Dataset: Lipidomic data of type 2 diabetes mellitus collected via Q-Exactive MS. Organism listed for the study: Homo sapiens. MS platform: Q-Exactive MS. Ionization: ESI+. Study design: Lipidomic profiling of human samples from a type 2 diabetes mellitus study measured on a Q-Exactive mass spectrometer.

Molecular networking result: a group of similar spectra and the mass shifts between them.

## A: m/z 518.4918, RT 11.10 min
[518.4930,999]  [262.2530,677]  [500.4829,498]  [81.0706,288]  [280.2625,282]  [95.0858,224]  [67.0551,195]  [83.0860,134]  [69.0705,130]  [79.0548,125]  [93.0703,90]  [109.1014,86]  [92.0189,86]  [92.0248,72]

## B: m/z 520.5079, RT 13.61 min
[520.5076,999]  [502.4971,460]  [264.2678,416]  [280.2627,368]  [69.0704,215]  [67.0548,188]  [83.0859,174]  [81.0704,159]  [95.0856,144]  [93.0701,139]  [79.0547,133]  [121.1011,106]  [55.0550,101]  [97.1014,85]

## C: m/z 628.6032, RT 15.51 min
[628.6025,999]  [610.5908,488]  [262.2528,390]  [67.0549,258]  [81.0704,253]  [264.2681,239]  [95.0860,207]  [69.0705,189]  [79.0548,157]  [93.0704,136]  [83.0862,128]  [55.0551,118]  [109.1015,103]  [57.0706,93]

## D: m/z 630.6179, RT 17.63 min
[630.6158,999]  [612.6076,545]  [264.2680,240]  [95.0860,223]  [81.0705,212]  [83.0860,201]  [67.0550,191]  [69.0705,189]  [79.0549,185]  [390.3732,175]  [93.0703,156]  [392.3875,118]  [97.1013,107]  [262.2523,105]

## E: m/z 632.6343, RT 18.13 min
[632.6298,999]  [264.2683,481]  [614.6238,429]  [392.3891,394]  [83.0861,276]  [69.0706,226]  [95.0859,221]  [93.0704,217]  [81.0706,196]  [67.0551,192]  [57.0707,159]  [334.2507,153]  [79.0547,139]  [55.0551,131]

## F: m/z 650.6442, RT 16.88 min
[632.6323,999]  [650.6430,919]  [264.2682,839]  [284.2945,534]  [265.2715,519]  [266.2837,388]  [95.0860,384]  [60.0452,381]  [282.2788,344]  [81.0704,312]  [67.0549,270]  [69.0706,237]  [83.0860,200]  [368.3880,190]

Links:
F = E +H2O (18.0099)
E = B +C8H16 (112.1264)
D = B +C8H14 (110.1100)
C = B +C8H12 (108.0953)
B = A +H2 (2.0161)

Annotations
F: Head-group and chain ions give ceramide: Cer 18:1;O2/24:0, C42H83NO3, [M+H]+. Double-bond positions are not determined.
E: Fragment formulas: 614.6238 C42H80NO+, 392.3891 C26H50NO+, 83.0861 C6H11+. Fragments are those of a ceramide. Mass fits Cer 18:1;O2/24:0, C42H83NO3, as [M+H-H2O]+.
B: Cer 18:1;O2/16:0, C34H67NO3, [M+H-H2O]+; ceramide by its class-specific fragments. Double-bond positions are not determined.
D: Assigned ions: 95.0860 C7H11+, 83.0860 C6H11+, 81.0705 C6H9+, 79.0549 C6H7+, 69.0705 C5H9+, 67.0550 C5H7+. Cer 42:2;O2, C42H81NO3, [M+H-H2O]+; ceramide by its class-specific fragments.
C: Level 3: Cer 42:3;O2 | C42H79NO3 | [M+H-H2O]+.
A: Ion formula C34H64NO2+; adduct and structure open.
